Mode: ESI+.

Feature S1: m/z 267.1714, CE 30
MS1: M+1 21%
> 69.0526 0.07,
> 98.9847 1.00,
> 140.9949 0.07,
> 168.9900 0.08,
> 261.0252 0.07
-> The ion is C12H28O4P+. Class: Organic phosphoric acids and derivatives. (p = 1.00). RT = 87 s.
Ranked candidates for C12H27O4P [M+H]+: 0.34 Tributyl phosphate, CCCCOP(=O)(OCCCC)OCCCC; 0.07 Triisobutyl phosphate, CC(C)COP(=O)(OCC(C)C)OCC(C)C; 0.59 none of these
Peak formulas, by exact mass: 98.9847 = H4O4P+

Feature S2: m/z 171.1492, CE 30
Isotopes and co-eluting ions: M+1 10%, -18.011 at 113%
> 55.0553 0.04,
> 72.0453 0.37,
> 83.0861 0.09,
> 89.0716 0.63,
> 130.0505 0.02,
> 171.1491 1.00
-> Likely formula C9H18N2O ([M+H]+, ion C9H19N2O+). (p = 0.91). RT = 68 s.
Ranked candidates for C9H18N2O [M+H]+: 0.28 3-Cyclohexyl-1,1-dimethylurea, CN(C)C(=O)NC1CCCCC1; 0.72 none of these
Peak formulas, by exact mass: 171.1491 = precursor; 89.0716 = C3H9N2O+ (loss of C6H10); 83.0861 = C6H11+ (loss of C3H8N2O); 72.0453 = C3H6NO+ (loss of C6H13N); 55.0553 = C4H7+

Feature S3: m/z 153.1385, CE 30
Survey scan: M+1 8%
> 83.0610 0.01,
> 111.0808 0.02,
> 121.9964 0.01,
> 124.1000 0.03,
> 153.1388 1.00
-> The ion is C9H17N2+. (p = 0.94). RT = 72 s.
Peak formulas, by exact mass: 153.1388 = precursor; 83.0610 = C4H7N2+ (loss of C5H10)

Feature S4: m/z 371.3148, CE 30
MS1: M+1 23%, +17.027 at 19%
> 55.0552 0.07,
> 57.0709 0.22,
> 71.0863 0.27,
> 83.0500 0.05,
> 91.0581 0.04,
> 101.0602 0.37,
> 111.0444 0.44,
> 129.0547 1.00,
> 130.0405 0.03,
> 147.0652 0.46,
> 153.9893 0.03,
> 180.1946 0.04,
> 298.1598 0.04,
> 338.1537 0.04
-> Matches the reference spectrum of Di(2-ethylhexyl) adipate. Formula C22H42O4, ion [M+H]+, structure CCCCC(CC)COC(=O)CCCCC(=O)OCC(CC)CCCC. Belongs to Fatty Acyls. RT = 82 s.
Peak formulas, by exact mass: 147.0652 = C6H11O4+; 129.0547 = C6H9O3+; 111.0444 = C6H7O2+; 101.0602 = C5H9O2+; 83.0500 = C5H7O+; 71.0863 = C5H11+; 57.0709 = C4H9+ (piece *CCCC); 55.0552 = C4H7+

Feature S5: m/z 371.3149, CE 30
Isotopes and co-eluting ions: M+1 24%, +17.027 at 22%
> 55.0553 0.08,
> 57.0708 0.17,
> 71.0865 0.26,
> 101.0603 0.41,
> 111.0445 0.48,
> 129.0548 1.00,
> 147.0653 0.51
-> [M+H]+, C22H42O4, CCCCC(CC)COC(=O)CCCCC(=O)OCC(CC)CCCC, Di(2-ethylhexyl) adipate [level 2]. Class: Lipids and lipid-like molecules / Fatty Acyls. RT = 91 s.
Peak formulas, by exact mass: 147.0653 = C6H11O4+; 129.0548 = C6H9O3+; 111.0445 = C6H7O2+; 101.0603 = C5H9O2+; 71.0865 = C5H11+; 57.0708 = C4H9+ (piece *CCCC); 55.0553 = C4H7+

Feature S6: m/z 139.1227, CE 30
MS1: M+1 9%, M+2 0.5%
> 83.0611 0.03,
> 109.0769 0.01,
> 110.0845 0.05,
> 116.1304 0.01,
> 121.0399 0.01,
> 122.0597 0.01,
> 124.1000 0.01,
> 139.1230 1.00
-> Likely formula C8H14N2 ([M+H]+, ion C8H15N2+). (p = 0.80). RT = 92 s.
Peak formulas, by exact mass: 139.1230 = precursor; 109.0769 = C6H9N2+ (loss of C2H6); 83.0611 = C4H7N2+ (loss of C4H8)

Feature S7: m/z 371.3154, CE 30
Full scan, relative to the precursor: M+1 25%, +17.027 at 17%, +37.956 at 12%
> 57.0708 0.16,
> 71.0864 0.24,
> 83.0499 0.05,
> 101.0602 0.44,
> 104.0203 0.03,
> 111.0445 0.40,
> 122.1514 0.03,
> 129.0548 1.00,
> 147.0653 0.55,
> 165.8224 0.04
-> Neutral formula C22H42O4 ([M+H]+); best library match Di(2-ethylhexyl) adipate, SMILES CCCCC(CC)COC(=O)CCCCC(=O)OCC(CC)CCCC. (Lipids and lipid-like molecules > Fatty Acyls). RT = 64 s.
Peak formulas, by exact mass: 147.0653 = C6H11O4+; 129.0548 = C6H9O3+; 111.0445 = C6H7O2+; 101.0602 = C5H9O2+; 83.0499 = C5H7O+; 71.0864 = C5H11+; 57.0708 = C4H9+ (piece *CCCC)

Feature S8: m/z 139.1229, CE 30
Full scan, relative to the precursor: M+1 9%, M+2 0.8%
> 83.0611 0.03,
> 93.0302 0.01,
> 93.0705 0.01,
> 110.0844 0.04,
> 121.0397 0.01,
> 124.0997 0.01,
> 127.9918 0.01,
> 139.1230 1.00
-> Likely formula C8H14N2 ([M+H]+, ion C8H15N2+). (p = 0.73). RT = 74 s.
Ranked candidates: 0.16 C4mim, CCCCn1cc[n+](C)c1 as [M]+; 0.08 5-butan-2-yl-1-methylimidazole, CCC(C)c1cncn1C as [M+H]+; 0.04 5-butan-2-yl-2-methyl-1H-imidazole, CCC(C)c1cnc(C)[nH]1 as [M+H]+; 0.03 2-butan-2-yl-5-methyl-1H-imidazole, CCC(C)c1ncc(C)[nH]1 as [M+H]+; 0.69 none of these
Peak formulas, by exact mass: 139.1230 = precursor; 93.0705 = C7H9+ (loss of CH6N2); 83.0611 = C4H7N2+ (loss of C4H8)

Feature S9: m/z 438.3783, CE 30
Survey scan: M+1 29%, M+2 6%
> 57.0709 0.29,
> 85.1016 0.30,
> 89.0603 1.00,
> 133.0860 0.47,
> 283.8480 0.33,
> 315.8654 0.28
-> Likely formula C23H48O6 ([M+NH4]+, ion C23H52NO6+). Class: Organooxygen compounds. (p = 0.92). RT = 83 s.
Ranked candidates for C23H48O6 [M+NH4]+: 0.28 2-[2-[2-[2-(2-tridecoxyethoxy)ethoxy]ethoxy]ethoxy]ethanol, CCCCCCCCCCCCCOCCOCCOCCOCCOCCO; 0.72 none of these
Peak formulas, by exact mass: 85.1016 = C6H13+; 57.0709 = C4H9+

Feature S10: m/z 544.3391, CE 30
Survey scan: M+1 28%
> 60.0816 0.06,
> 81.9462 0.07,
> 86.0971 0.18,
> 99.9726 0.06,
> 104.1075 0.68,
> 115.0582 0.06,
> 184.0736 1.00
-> lysophosphatidylcholine; LPC 20:4; C28H50NO7P; [M+H]+. RT = 78 s.
Peak formulas, by exact mass: 184.0736 = C5H15NO4P+; 104.1075 = C5H14NO+; 86.0971 = C5H12N+; 60.0816 = C3H10N+

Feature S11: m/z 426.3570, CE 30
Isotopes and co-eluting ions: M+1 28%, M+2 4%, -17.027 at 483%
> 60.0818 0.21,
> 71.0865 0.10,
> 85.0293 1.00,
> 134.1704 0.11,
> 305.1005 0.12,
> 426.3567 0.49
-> The ion is C25H48NO4+. Class: Fatty Acyls. (p = 0.99). RT = 92 s.
Peak formulas, by exact mass: 426.3567 = precursor; 85.0293 = C4H5O2+; 71.0865 = C5H11+; 60.0818 = C3H10N+

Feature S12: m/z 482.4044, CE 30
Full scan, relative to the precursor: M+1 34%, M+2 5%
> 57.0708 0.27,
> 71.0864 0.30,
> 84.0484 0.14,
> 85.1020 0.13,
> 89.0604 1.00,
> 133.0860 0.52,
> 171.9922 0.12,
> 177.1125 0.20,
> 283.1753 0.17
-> Likely formula C25H52O7 ([M+NH4]+, ion C25H56NO7+). Class: Organooxygen compounds. (p = 0.97). RT = 88 s.
Ranked candidates for C25H52O7 [M+NH4]+: 0.30 CCCCCCCCCCCCCOCCOCCOCCOCCOCCOCCO; 0.11 CC(C)CCCCCCCCCCOCCOCCOCCOCCOCCOCCO; 0.59 none of these
Peak formulas, by exact mass: 283.1753 = C12H27O7+; 85.1020 = C6H13+; 71.0864 = C5H11+; 57.0708 = C4H9+

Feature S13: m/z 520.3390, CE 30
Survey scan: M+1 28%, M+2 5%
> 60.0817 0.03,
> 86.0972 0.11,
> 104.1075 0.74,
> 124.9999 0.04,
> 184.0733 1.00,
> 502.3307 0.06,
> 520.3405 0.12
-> Lipid: LPC 18:2 (C26H50NO7P, [M+H]+). RT = 78 s.
Peak formulas, by exact mass: 520.3405 = precursor; 502.3307 = C26H49NO6P+ (loss of H2O); 184.0733 = C5H15NO4P+; 124.9999 = C2H6O4P+; 104.1075 = C5H14NO+; 86.0972 = C5H12N+

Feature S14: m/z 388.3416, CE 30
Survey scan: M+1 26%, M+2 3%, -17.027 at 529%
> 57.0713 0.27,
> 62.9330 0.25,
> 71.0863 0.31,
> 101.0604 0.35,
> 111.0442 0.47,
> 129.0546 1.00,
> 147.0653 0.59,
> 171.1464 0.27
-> The ion is C22H46NO4+. Class: Fatty Acyls. (p = 1.00). RT = 79 s.
Peak formulas, by exact mass: 147.0653 = C6H11O4+; 129.0546 = C6H9O3+; 111.0442 = C6H7O2+; 101.0604 = C5H9O2+; 71.0863 = C5H11+

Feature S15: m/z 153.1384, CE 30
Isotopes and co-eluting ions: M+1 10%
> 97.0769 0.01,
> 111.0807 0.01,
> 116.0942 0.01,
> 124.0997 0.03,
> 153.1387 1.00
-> The ion is C9H17N2+. (p = 0.95). RT = 90 s.
Peak formulas, by exact mass: 153.1387 = precursor; 97.0769 = C5H9N2+ (loss of C4H8)

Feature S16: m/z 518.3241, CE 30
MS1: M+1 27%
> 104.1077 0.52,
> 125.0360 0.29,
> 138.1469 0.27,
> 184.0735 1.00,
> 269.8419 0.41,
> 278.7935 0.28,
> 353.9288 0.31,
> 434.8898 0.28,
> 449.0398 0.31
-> [M+H]+ of LPC 18:3, C26H48NO7P (rule-based lipid annotation). RT = 65 s.
Peak formulas, by exact mass: 184.0735 = C5H15NO4P+; 125.0360 = C3H10O3P+; 104.1077 = C5H14NO+

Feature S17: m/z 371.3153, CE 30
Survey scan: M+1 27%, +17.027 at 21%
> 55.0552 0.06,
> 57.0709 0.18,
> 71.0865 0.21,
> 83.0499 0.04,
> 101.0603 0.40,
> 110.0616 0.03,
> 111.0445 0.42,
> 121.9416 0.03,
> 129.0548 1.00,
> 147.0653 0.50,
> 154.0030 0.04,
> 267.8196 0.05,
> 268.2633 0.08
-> Putatively Di(2-ethylhexyl) adipate (C22H42O4, [M+H]+): CCCCC(CC)COC(=O)CCCCC(=O)OCC(CC)CCCC. Belongs to Fatty Acyls. RT = 73 s.
Peak formulas, by exact mass: 147.0653 = C6H11O4+; 129.0548 = C6H9O3+; 111.0445 = C6H7O2+; 101.0603 = C5H9O2+; 83.0499 = C5H7O+; 71.0865 = C5H11+; 57.0709 = C4H9+ (piece *CCCC); 55.0552 = C4H7+

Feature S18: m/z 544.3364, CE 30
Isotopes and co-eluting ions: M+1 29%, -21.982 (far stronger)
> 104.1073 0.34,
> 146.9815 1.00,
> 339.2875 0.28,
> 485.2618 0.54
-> [M+Na]+ of LPC 18:1, C26H52NO7P. Another ion of the same compound would help confirm this. (p = 0.91). RT = 87 s.
Peak formulas, by exact mass: 339.2875 = C19H40NaO3+; 146.9815 = C2H5NaO4P+; 104.1073 = C5H14NO+

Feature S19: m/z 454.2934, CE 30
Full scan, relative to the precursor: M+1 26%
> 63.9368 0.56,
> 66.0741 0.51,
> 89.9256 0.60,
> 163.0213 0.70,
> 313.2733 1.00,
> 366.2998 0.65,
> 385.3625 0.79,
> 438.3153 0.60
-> Fragments are those of a lysophosphatidylethanolamine. Mass fits LPE 16:0, C21H44NO7P, as [M+H]+. RT = 93 s

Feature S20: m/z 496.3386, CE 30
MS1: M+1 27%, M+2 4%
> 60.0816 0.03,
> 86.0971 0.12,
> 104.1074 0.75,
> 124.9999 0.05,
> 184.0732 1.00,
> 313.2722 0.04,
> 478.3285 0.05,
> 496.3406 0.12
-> [M+H]+ of LPC 16:0, C24H50NO7P (rule-based lipid annotation). RT = 88 s.
Peak formulas, by exact mass: 496.3406 = precursor; 184.0732 = C5H15NO4P+; 124.9999 = C2H6O4P+; 104.1074 = C5H14NO+; 86.0971 = C5H12N+

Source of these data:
Organism: Homo sapiens
Acquired on: Thermo Q Exactive Orbitrap
Study design: Untargeted lipidomics of whole blood from patients with maple syrup urine disease (MSUD), MSUD patients after liver transplantation, and healthy controls. The study asks how blood lipid profiles differ between these groups.
Sample metadata: extract: methanol; method: reversed-phase C18, positive mode; material: whole blood; clinical group: healthy control; sample source: Whole blood
Title: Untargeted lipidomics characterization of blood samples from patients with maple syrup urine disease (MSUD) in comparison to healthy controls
